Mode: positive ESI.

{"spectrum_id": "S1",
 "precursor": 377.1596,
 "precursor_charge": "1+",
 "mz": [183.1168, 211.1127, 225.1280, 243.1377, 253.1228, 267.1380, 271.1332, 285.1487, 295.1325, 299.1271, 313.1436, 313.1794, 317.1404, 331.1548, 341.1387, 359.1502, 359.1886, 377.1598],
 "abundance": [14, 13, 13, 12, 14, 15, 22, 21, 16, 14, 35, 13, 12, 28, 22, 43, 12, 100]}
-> The ion is C20H25O7+. Confidence 1.00. Retention 346 s.
Peak assignments: 377.1598 C20H25O7+ (precursor) | 359.1502 C20H23O6+ (loss of H2O) | 341.1387 C20H21O5+ (loss of 2 H2O) | 331.1548 C19H23O5+ (loss of CH2O2) | 313.1436 C19H21O4+ (loss of CH2O2 + H2O) | 299.1271 C18H19O4+ (loss of C2H6O3) | 295.1325 C19H19O3+ (loss of CH6O4) | 285.1487 C18H21O3+ (loss of C2H4O4) | 271.1332 C17H19O3+ | 267.1380 C18H19O2+ | 253.1228 C17H17O2+ | 243.1377 C16H19O2+ | 225.1280 C16H17O+ | 211.1127 C15H15O+ | 183.1168 C14H15+

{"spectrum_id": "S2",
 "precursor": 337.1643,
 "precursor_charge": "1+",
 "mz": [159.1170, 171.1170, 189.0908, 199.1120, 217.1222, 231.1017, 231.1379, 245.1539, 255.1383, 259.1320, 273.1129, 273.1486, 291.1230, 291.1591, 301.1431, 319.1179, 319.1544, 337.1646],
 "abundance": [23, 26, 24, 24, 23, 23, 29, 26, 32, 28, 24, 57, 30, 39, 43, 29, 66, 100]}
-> The ion is C18H25O6+. Confidence 1.00. Retention 347 s.
Peak assignments: 337.1646 C18H25O6+ (precursor) | 319.1544 C18H23O5+ (loss of H2O) | 301.1431 C18H21O4+ (loss of 2 H2O) | 291.1591 C17H23O4+ (loss of CH2O2) | 291.1230 C16H19O5+ (loss of C2H6O) | 273.1486 C17H21O3+ (loss of CH2O2 + H2O) | 273.1129 C16H17O4+ (loss of C2H8O2) | 255.1383 C17H19O2+ (loss of CH6O4) | 245.1539 C16H21O2+ (loss of C2H4O4) | 231.1379 C15H19O2+ | 231.1017 C14H15O3+ | 217.1222 C14H17O2+ | 199.1120 C14H15O+ | 189.0908 C12H13O2+ | 171.1170 C13H15+ | 159.1170 C12H15+

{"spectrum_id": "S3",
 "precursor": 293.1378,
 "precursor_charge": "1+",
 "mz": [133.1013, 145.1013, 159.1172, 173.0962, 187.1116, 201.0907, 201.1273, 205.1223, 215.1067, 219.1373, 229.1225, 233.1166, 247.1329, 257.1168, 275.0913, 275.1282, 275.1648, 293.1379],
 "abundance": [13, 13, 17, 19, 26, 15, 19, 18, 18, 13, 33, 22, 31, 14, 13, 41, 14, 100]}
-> The ion is C16H21O5+. Confidence 1.00. Retention 350 s.
Peak assignments: 293.1379 C16H21O5+ (precursor) | 275.1282 C16H19O4+ (loss of H2O) | 257.1168 C16H17O3+ (loss of 2 H2O) | 247.1329 C15H19O3+ (loss of CH2O2) | 233.1166 C14H17O3+ (loss of C2H4O2) | 229.1225 C15H17O2+ (loss of CH2O2 + H2O) | 219.1373 C14H19O2+ (loss of C2H2O3) | 215.1067 C14H15O2+ (loss of C2H6O3) | 205.1223 C13H17O2+ (loss of C3H4O3) | 201.1273 C14H17O+ (loss of C2H4O4) | 201.0907 C13H13O2+ (loss of C3H8O3) | 187.1116 C13H15O+ | 173.0962 C12H13O+ | 159.1172 C12H15+ | 145.1013 C11H13+ | 133.1013 C10H13+

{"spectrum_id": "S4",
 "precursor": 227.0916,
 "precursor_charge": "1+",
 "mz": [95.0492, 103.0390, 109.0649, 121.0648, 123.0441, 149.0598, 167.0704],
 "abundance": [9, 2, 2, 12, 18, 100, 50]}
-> C11H15O5+; most likely C11H14O5 as [M+H]+. No structure assigned. Confidence 1.00. Retention 354 s.
Peak assignments: 167.0704 C9H11O3+ (loss of C2H4O2) | 149.0598 C9H9O2+ (loss of C2H6O3) | 123.0441 C7H7O2+ | 121.0648 C8H9O+ | 95.0492 C6H7O+

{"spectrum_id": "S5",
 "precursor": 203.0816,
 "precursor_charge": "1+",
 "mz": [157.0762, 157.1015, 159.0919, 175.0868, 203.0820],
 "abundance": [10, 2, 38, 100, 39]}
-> C11H11N2O2+; most likely C11H10N2O2 as [M+H]+. No structure assigned. Confidence 0.97. Retention 355 s.
Peak assignments: 203.0820 C11H11N2O2+ (precursor) | 175.0868 C10H11N2O+ (loss of CO) | 159.0919 C10H11N2+ (loss of CO2) | 157.0762 C10H9N2+ (loss of CH2O2)
Chance of each structure for C11H10N2O2 [M+H]+: 6,7-dimethylquinoxaline-2-carboxylic acid, Cc1cc2ncc(C(=O)O)nc2cc1C (0.29) | something else (0.71)

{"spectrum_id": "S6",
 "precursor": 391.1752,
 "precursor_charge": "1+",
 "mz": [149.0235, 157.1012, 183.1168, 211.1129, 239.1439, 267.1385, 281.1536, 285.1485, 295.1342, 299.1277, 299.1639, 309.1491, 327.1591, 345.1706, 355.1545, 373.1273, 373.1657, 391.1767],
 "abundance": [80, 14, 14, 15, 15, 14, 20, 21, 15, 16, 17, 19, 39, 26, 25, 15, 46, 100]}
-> The ion is C21H27O7+. Confidence 1.00. Retention 355 s.
Peak assignments: 391.1767 C21H27O7+ (precursor) | 373.1657 C21H25O6+ (loss of H2O) | 355.1545 C21H23O5+ (loss of 2 H2O) | 345.1706 C20H25O5+ (loss of CH2O2) | 327.1591 C20H23O4+ (loss of CH2O2 + H2O) | 309.1491 C20H21O3+ (loss of CH6O4) | 299.1639 C19H23O3+ (loss of C2H4O4) | 299.1277 C18H19O4+ (loss of C3H8O3) | 295.1342 C19H19O3+ (loss of C2H8O4) | 285.1485 C18H21O3+ | 281.1536 C19H21O2+ | 267.1385 C18H19O2+ | 239.1439 C17H19O+ | 211.1129 C15H15O+ | 183.1168 C14H15+ | 157.1012 C12H13+ | 149.0235 C8H5O3+

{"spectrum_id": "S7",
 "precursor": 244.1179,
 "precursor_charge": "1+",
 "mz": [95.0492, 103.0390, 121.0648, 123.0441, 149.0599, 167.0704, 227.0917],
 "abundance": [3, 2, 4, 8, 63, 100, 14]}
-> The ion is C11H18NO5+. Confidence 1.00. Retention 355 s.
Peak assignments: 227.0917 C11H15O5+ (loss of NH3) | 167.0704 C9H11O3+ (loss of C2H7NO2) | 149.0599 C9H9O2+ (loss of C2H9NO3) | 123.0441 C7H7O2+

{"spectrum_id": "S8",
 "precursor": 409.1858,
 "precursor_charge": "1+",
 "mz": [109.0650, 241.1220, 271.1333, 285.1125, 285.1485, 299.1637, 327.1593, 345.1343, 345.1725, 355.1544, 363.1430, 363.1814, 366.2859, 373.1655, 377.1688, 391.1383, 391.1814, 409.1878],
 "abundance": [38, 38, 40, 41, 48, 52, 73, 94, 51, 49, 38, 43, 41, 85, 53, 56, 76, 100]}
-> The ion is C21H29O8+. Class: Prenol lipids. Confidence 0.98. Retention 356 s.
Peak assignments: 409.1878 C21H29O8+ (precursor) | 373.1655 C21H25O6+ (loss of 2 H2O) | 363.1814 C20H27O6+ (loss of CH2O2) | 363.1430 C19H23O7+ (loss of C2H6O) | 355.1544 C21H23O5+ (loss of 3 H2O) | 345.1343 C19H21O6+ (loss of C2H8O2) | 327.1593 C20H23O4+ (loss of CH6O4) | 299.1637 C19H23O3+ | 285.1485 C18H21O3+ | 271.1333 C17H19O3+ | 241.1220 C16H17O2+ | 109.0650 C7H9O+

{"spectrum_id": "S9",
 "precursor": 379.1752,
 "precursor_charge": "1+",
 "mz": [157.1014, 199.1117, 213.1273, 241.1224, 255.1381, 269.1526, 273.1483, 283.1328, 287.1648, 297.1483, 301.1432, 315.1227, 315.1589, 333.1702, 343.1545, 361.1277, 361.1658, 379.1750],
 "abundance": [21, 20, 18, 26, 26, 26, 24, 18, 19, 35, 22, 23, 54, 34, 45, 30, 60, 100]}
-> C20H27O7+; most likely C20H26O7 as [M+H]+. No structure assigned. Confidence 0.92. Retention 357 s.
Peak assignments: 379.1750 C20H27O7+ (precursor) | 361.1658 C20H25O6+ (loss of H2O) | 343.1545 C20H23O5+ (loss of 2 H2O) | 333.1702 C19H25O5+ (loss of CH2O2) | 315.1589 C19H23O4+ (loss of CH2O2 + H2O) | 315.1227 C18H19O5+ (loss of C2H8O2) | 301.1432 C18H21O4+ (loss of C2H6O3) | 297.1483 C19H21O3+ (loss of CH6O4) | 287.1648 C18H23O3+ (loss of C2H4O4) | 283.1328 C18H19O3+ (loss of C2H8O4) | 273.1483 C17H21O3+ | 255.1381 C17H19O2+ | 241.1224 C16H17O2+ | 213.1273 C15H17O+ | 199.1117 C14H15O+ | 157.1014 C12H13+

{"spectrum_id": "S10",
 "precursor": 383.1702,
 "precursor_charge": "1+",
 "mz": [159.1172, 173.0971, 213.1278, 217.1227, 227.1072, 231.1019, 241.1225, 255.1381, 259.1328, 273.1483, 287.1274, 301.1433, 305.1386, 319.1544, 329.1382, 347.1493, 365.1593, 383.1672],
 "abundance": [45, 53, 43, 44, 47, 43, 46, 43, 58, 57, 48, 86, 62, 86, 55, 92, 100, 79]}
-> Unassigned. Retention 358 s.

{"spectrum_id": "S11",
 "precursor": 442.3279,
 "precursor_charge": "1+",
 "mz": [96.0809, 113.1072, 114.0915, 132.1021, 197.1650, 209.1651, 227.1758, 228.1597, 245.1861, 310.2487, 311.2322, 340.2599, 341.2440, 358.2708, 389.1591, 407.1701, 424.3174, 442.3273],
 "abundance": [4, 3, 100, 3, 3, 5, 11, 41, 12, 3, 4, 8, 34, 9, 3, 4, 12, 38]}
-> C23H44N3O5+; most likely C23H43N3O5 as [M+H]+. No structure assigned. Confidence 0.97. Retention 358 s.
Peak assignments: 442.3273 C23H44N3O5+ (precursor) | 424.3174 C23H42N3O4+ (loss of H2O) | 358.2708 C18H36N3O4+ (loss of C5H8O) | 341.2440 C18H33N2O4+ | 340.2599 C18H34N3O3+ | 311.2322 C17H31N2O3+ | 245.1861 C12H25N2O3+ | 228.1597 C12H22NO3+ | 227.1758 C12H23N2O2+ | 209.1651 C12H21N2O+ | 114.0915 C6H12NO+

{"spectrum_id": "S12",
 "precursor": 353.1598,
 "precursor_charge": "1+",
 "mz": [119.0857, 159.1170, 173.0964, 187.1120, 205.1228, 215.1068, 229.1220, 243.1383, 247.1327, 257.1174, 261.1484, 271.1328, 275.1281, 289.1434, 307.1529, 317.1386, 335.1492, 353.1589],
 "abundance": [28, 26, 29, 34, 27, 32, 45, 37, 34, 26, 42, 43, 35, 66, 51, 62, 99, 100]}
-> C18H25O7+; most likely C18H24O7 as [M+H]+. No structure assigned. Confidence 0.88. Retention 359 s.
Peak assignments: 353.1589 C18H25O7+ (precursor) | 335.1492 C18H23O6+ (loss of H2O) | 317.1386 C18H21O5+ (loss of 2 H2O) | 289.1434 C17H21O4+ (loss of CH2O2 + H2O) | 275.1281 C16H19O4+ (loss of C2H6O3) | 271.1328 C17H19O3+ (loss of CH6O4) | 261.1484 C16H21O3+ (loss of C2H4O4) | 257.1174 C16H17O3+ (loss of C2H8O4) | 247.1327 C15H19O3+ | 243.1383 C16H19O2+ | 229.1220 C15H17O2+ | 215.1068 C14H15O2+ | 205.1228 C13H17O2+ | 187.1120 C13H15O+ | 173.0964 C12H13O+ | 159.1170 C12H15+ | 119.0857 C9H11+

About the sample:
Source given for the study: environmental samples
Acquired on: Q-Exactive
Preparation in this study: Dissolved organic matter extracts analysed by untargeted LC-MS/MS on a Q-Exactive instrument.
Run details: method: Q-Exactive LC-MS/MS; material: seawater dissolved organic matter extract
Study: DOM Scripps Pier - 02162016
